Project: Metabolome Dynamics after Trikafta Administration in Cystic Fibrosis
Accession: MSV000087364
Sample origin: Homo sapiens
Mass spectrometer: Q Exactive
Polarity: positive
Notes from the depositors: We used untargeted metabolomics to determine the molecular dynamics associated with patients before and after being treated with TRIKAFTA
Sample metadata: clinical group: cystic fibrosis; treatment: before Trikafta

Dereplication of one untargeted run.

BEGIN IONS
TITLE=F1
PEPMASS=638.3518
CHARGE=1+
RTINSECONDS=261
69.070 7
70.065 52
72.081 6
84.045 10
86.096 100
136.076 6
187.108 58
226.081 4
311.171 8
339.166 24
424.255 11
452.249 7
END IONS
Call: Ion C29H48N7O9+, likely [M+H]+ of C29H47N7O9; structure open.
Annotated peaks: 69.070 = C5H9+; 70.065 = C4H8N+; 72.081 = C4H10N+; 84.045 = C4H6NO+; 86.096 = C5H12N+; 136.076 = C8H10NO+; 187.108 = C8H15N2O3+; 452.249 = C21H34N5O6+
Structure candidates for C29H47N7O9 [M+H]+, most likely first: CCC(C)C(NC(=O)C(CC(N)=O)NC(=O)C1CCC(=O)N1)C(=O)NC(C(=O)N1CCCC1C(=O)NC(C)C(=O)O)C(C)CC (in silico), p=17%; something else, p=83%

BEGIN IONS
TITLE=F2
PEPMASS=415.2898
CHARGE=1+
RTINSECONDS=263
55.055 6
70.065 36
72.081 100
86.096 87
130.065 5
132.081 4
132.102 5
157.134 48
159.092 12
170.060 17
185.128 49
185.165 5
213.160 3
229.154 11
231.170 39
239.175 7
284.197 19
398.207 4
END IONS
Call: Ion C20H39N4O5+, likely [M+H]+ of C20H38N4O5; structure open. Class: Polypeptides.
Annotated peaks: 55.055 = C4H7+; 70.065 = C4H8N+; 72.081 = C4H10N+; 86.096 = C5H12N+; 130.065 = C9H8N+; 132.102 = C6H14NO2+; 157.134 = C8H17N2O+; 159.092 = C10H11N2+; 170.060 = C11H8NO+; 185.128 = C9H17N2O2+; 185.165 = C10H21N2O+; 229.154 = C11H21N2O3+; 231.170 = C11H23N2O3+; 239.175 = C13H23N2O2+; 284.197 = C14H26N3O3+
Structure candidates for C20H38N4O5 [M+H]+, most likely first: CCC(C)C(NC(=O)C(NC(=O)C(NC(=O)C(C)N)C(C)CC)C(C)C)C(=O)O (in silico), p=7%; CCC(C)C(NC(=O)C(C)N)C(=O)NC(C(=O)NC(CC(C)C)C(=O)O)C(C)C (in silico), p=3%; something else, p=90%

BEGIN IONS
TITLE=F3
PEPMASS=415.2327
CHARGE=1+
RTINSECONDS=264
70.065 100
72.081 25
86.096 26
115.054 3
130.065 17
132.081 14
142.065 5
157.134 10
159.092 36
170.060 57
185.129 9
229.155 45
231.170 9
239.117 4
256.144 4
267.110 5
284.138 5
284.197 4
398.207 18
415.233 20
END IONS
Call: Ion C22H31N4O4+, likely [M+H]+ of C22H30N4O4; structure open.
Annotated peaks: 70.065 = C4H8N+; 72.081 = C4H10N+; 86.096 = C5H12N+; 130.065 = C9H8N+; 132.081 = C9H10N+; 142.065 = C10H8N+; 157.134 = C8H17N2O+; 159.092 = C10H11N2+; 170.060 = C11H8NO+; 185.129 = C9H17N2O2+; 229.155 = C11H21N2O3+; 231.170 = C11H23N2O3+; 256.144 = C15H18N3O+; 284.197 = C14H26N3O3+; 398.207 = C22H28N3O4+; 415.233 = C22H31N4O4+ (precursor)
Structure candidates for C22H30N4O4 [M+H]+, most likely first: CCC(C)C(NC(=O)C1CCCN1C(=O)C(N)Cc1c[nH]c2ccccc12)C(=O)O, p=49%; CC(C)CC(NC(=O)C1CCCN1C(=O)C(N)Cc1c[nH]c2ccccc12)C(=O)O, p=5%; something else, p=46%

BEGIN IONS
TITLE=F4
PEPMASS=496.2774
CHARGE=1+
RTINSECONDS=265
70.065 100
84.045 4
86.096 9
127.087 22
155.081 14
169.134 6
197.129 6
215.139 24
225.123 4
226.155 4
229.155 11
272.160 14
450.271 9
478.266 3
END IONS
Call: Ion C23H38N5O7+, likely [M+H]+ of C23H37N5O7; structure open.
Annotated peaks: 70.065 = C4H8N+; 84.045 = C4H6NO+; 86.096 = C5H12N+; 127.087 = C6H11N2O+; 155.081 = C7H11N2O2+; 169.134 = C9H17N2O+; 197.129 = C10H17N2O2+; 215.139 = C10H19N2O3+; 229.155 = C11H21N2O3+; 272.160 = C12H22N3O4+; 450.271 = C22H36N5O5+

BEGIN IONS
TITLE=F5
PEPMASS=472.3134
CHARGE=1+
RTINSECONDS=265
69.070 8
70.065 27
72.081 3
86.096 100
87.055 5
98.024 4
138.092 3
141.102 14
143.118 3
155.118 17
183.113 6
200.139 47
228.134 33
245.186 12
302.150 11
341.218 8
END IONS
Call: Ion C22H42N5O6+, likely [M+H]+ of C22H41N5O6; structure open.
Annotated peaks: 69.070 = C5H9+; 70.065 = C4H8N+; 86.096 = C5H12N+; 87.055 = C3H7N2O+; 141.102 = C7H13N2O+; 155.118 = C8H15N2O+; 183.113 = C9H15N2O2+; 200.139 = C9H18N3O2+; 228.134 = C10H18N3O3+; 245.186 = C12H25N2O3+; 341.218 = C16H29N4O4+

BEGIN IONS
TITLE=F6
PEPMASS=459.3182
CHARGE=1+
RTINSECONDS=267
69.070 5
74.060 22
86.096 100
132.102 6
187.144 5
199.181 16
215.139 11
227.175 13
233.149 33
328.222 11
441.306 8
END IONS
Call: Ion C22H43N4O6+, likely [M+H]+ of C22H42N4O6; structure open.
Annotated peaks: 69.070 = C5H9+; 74.060 = C3H8NO+; 86.096 = C5H12N+; 132.102 = C6H14NO2+; 187.144 = C9H19N2O2+; 199.181 = C11H23N2O+; 215.139 = C10H19N2O3+; 227.175 = C12H23N2O2+; 233.149 = C10H21N2O4+; 328.222 = C16H30N3O4+; 441.306 = C22H41N4O5+

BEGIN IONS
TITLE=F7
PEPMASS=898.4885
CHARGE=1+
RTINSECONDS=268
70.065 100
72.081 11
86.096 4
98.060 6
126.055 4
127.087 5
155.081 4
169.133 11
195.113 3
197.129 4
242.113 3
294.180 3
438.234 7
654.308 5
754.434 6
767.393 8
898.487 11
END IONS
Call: Ion C40H68N9O14+, likely [M+H]+ of C40H67N9O14; structure open.
Annotated peaks: 70.065 = C4H8N+; 72.081 = C4H10N+; 98.060 = C5H8NO+; 126.055 = C6H8NO2+; 127.087 = C6H11N2O+; 155.081 = C7H11N2O2+; 169.133 = C9H17N2O+; 197.129 = C10H17N2O2+; 654.308 = C28H44N7O11+; 898.487 = C40H68N9O14+ (precursor)

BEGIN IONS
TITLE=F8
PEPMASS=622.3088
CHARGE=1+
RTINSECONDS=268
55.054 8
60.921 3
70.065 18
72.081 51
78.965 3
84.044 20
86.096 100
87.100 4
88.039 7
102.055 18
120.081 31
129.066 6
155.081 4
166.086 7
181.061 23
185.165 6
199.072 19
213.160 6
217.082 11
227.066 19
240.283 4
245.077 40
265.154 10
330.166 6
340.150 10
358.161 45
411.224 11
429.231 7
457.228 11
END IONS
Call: Ion C29H44N5O10+, likely [M+H]+ of C29H43N5O10; structure open.
Annotated peaks: 55.054 = C4H7+; 70.065 = C4H8N+; 72.081 = C4H10N+; 84.044 = C4H6NO+; 86.096 = C5H12N+; 88.039 = C3H6NO2+; 102.055 = C4H8NO2+; 120.081 = C8H10N+; 129.066 = C5H9N2O2+; 155.081 = C7H11N2O2+; 166.086 = C9H12NO2+; 181.061 = C8H9N2O3+; 185.165 = C10H21N2O+; 199.072 = C8H11N2O4+; 213.160 = C11H21N2O2+; 217.082 = C8H13N2O5+; 227.066 = C9H11N2O5+; 245.077 = C9H13N2O6+; 265.154 = C14H21N2O3+; 330.166 = C14H24N3O6+; 340.150 = C15H22N3O6+; 358.161 = C15H24N3O7+; 457.228 = C20H33N4O8+
Structure candidates for C29H43N5O10 [M+H]+, most likely first: CC(C)CC(NC(=O)C(CC(=O)O)NC(=O)C(N)CCC(=O)O)C(=O)NC(C(=O)NC(Cc1ccccc1)C(=O)O)C(C)C (in silico), p=15%; CCC(C)C(NC(=O)C(CC(=O)O)NC(=O)C(N)CCC(=O)O)C(=O)NC(C(=O)NC(Cc1ccccc1)C(=O)O)C(C)C (in silico), p=6%; something else, p=79%

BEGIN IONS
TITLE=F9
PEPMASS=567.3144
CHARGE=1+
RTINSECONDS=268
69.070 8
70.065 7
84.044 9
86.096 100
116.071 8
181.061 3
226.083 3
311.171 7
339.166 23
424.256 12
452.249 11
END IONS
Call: Ion C26H43N6O8+, likely [M+H]+ of C26H42N6O8; structure open. Class: Polypeptides.
Annotated peaks: 69.070 = C5H9+; 70.065 = C4H8N+; 84.044 = C4H6NO+; 86.096 = C5H12N+; 116.071 = C5H10NO2+; 339.166 = C15H23N4O5+; 424.256 = C20H34N5O5+; 452.249 = C21H34N5O6+
Structure candidates for C26H42N6O8 [M+H]+, most likely first: CCC(C)C(NC(=O)C(CC(N)=O)NC(=O)C1CCC(=O)N1)C(=O)NC(C(=O)N1CCCC1C(=O)O)C(C)CC (in silico), p=14%; something else, p=86%

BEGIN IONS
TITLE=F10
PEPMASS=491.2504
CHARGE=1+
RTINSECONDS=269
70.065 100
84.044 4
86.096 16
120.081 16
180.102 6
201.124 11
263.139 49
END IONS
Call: Composition C24H35N4O7+; not identified further.
Annotated peaks: 70.065 = C4H8N+; 86.096 = C5H12N+; 120.081 = C8H10N+; 180.102 = C10H14NO2+; 201.124 = C9H17N2O3+; 263.139 = C14H19N2O3+

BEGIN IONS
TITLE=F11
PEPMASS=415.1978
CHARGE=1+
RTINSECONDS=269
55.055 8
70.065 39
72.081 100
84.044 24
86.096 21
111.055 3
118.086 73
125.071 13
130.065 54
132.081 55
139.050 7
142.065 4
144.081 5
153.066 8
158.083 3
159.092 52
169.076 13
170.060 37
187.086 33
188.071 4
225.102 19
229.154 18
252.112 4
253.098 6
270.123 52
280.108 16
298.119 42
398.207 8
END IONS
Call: Ion C21H27N4O5+, likely [M+H]+ of C21H26N4O5; structure open.
Annotated peaks: 55.055 = C4H7+; 70.065 = C4H8N+; 72.081 = C4H10N+; 84.044 = C4H6NO+; 86.096 = C5H12N+; 118.086 = C5H12NO2+; 125.071 = C6H9N2O+; 130.065 = C9H8N+; 132.081 = C9H10N+; 139.050 = C6H7N2O2+; 142.065 = C10H8N+; 144.081 = C10H10N+; 153.066 = C7H9N2O2+; 159.092 = C10H11N2+; 169.076 = C11H9N2+; 170.060 = C11H8NO+; 187.086 = C11H11N2O+; 188.071 = C11H10NO2+; 225.102 = C14H13N2O+; 229.154 = C11H21N2O3+; 252.112 = C15H14N3O+; 253.098 = C15H13N2O2+; 270.123 = C15H16N3O2+; 280.108 = C16H14N3O2+; 298.119 = C16H16N3O3+
Structure candidates for C21H26N4O5 [M+H]+, most likely first: CC(C)C(NC(=O)C(Cc1c[nH]c2ccccc12)NC(=O)C1CCC(=O)N1)C(=O)O (in silico), p=17%; something else, p=83%

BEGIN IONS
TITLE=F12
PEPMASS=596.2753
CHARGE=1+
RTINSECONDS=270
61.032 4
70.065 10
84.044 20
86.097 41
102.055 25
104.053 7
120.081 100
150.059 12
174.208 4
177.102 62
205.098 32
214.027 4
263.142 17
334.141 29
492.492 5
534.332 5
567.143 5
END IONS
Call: Ion C27H42N5O8S+, likely [M+H]+ of C27H41N5O8S; structure open.
Annotated peaks: 70.065 = C4H8N+; 84.044 = C4H6NO+; 86.097 = C5H12N+; 102.055 = C4H8NO2+; 104.053 = C4H10NS+; 120.081 = C8H10N+; 150.059 = C5H12NO2S+; 177.102 = C10H13N2O+; 205.098 = C11H13N2O2+
Structure candidates for C27H41N5O8S [M+H]+, most likely first: CSCCC(NC(=O)C(CC(C)C)NC(=O)C(CCC(=O)O)NC(=O)C(Cc1ccccc1)NC(=O)CN)C(=O)O (in silico), p=14%; something else, p=86%

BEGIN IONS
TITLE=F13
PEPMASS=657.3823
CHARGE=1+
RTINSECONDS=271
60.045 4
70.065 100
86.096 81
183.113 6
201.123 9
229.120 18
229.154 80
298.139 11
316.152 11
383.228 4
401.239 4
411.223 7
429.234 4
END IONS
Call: Composition C30H53N6O10+; not identified further. Another ion of the same compound would help confirm this.
Annotated peaks: 60.045 = C2H6NO+; 70.065 = C4H8N+; 86.096 = C5H12N+; 183.113 = C9H15N2O2+; 201.123 = C9H17N2O3+; 229.120 = C11H13N6+; 229.154 = C11H21N2O3+; 298.139 = C13H20N3O5+; 429.234 = C19H33N4O7+

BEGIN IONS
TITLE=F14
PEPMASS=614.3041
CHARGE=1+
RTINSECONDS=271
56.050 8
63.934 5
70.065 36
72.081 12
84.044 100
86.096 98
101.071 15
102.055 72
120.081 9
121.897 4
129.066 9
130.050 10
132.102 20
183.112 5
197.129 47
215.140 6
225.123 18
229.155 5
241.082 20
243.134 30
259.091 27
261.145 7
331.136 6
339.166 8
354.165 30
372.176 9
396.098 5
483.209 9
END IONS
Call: Ion C27H44N5O11+, likely [M+H]+ of C27H43N5O11; structure open.
Annotated peaks: 56.050 = C3H6N+; 70.065 = C4H8N+; 72.081 = C4H10N+; 84.044 = C4H6NO+; 86.096 = C5H12N+; 101.071 = C4H9N2O+; 102.055 = C4H8NO2+; 120.081 = C8H10N+; 129.066 = C5H9N2O2+; 130.050 = C5H8NO3+; 132.102 = C6H14NO2+; 197.129 = C10H17N2O2+; 215.140 = C10H19N2O3+; 225.123 = C11H17N2O3+; 229.155 = C11H21N2O3+; 241.082 = C10H13N2O5+; 243.134 = C11H19N2O4+; 261.145 = C11H21N2O5+; 354.165 = C16H24N3O6+; 372.176 = C16H26N3O7+; 483.209 = C21H31N4O9+
Structure candidates for C27H43N5O11 [M+H]+, most likely first: CC(C)CC(NC(=O)C(CCC(=O)O)NC(=O)C(CCC(=O)O)NC(=O)C(CC(C)C)NC(=O)C1CCC(=O)N1)C(=O)O (in silico), p=11%; CCC(C)C(NC(=O)C(CCC(=O)O)NC(=O)C(CCC(=O)O)NC(=O)C(NC(=O)C1CCC(=O)N1)C(C)CC)C(=O)O (in silico), p=5%; something else, p=84%

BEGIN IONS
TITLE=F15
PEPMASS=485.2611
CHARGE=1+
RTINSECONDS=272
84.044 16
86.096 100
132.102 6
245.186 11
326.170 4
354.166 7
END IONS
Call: Composition C22H37N4O8+; not identified further.
Annotated peaks: 84.044 = C4H6NO+; 86.096 = C5H12N+; 132.102 = C6H14NO2+; 245.186 = C12H25N2O3+; 354.166 = C16H24N3O6+

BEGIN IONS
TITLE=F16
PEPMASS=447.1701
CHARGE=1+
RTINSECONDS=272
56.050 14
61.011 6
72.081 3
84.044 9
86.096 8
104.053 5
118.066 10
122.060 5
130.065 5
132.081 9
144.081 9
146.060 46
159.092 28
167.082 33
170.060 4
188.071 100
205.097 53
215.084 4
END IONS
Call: Ion C21H27N4O5S+, likely [M+H]+ of C21H26N4O5S; structure open.
Annotated peaks: 56.050 = C3H6N+; 61.011 = C2H5S+; 84.044 = C4H6NO+; 86.096 = C5H12N+; 104.053 = C4H10NS+; 118.066 = C8H8N+; 122.060 = C7H8NO+; 130.065 = C9H8N+; 132.081 = C9H10N+; 144.081 = C10H10N+; 146.060 = C9H8NO+; 159.092 = C10H11N2+; 167.082 = C8H11N2O2+; 188.071 = C11H10NO2+; 205.097 = C11H13N2O2+
Structure candidates for C21H26N4O5S [M+H]+, most likely first: CSCCC(NC(=O)C1CCC(=O)N1)C(=O)NC(Cc1c[nH]c2ccccc12)C(=O)O (in silico), p=22%; something else, p=78%

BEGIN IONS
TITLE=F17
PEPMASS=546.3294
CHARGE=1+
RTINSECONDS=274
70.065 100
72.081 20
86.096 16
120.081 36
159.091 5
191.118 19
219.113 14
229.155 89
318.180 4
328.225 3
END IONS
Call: Ion C28H44N5O6+, likely [M+H]+ of C28H43N5O6; structure open.
Annotated peaks: 70.065 = C4H8N+; 72.081 = C4H10N+; 86.096 = C5H12N+; 120.081 = C8H10N+; 159.091 = C10H11N2+; 191.118 = C11H15N2O+; 219.113 = C12H15N2O2+; 229.155 = C11H21N2O3+

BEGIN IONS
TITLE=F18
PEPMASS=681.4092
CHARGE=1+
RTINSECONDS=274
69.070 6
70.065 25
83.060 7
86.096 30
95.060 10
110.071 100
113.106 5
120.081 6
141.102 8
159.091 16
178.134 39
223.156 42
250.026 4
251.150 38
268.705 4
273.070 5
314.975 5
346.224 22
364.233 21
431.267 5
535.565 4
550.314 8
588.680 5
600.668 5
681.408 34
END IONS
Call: Ion C35H53N8O6+, likely [M+H]+ of C35H52N8O6; structure open.
Annotated peaks: 69.070 = C5H9+; 70.065 = C4H8N+; 83.060 = C4H7N2+; 86.096 = C5H12N+; 95.060 = C5H7N2+; 110.071 = C5H8N3+; 120.081 = C8H10N+; 141.102 = C7H13N2O+; 159.091 = C10H11N2+; 178.134 = C10H16N3+; 223.156 = C11H19N4O+; 364.233 = C18H30N5O3+; 431.267 = C24H31N8+; 550.314 = C29H40N7O4+; 681.408 = C35H53N8O6+ (precursor)
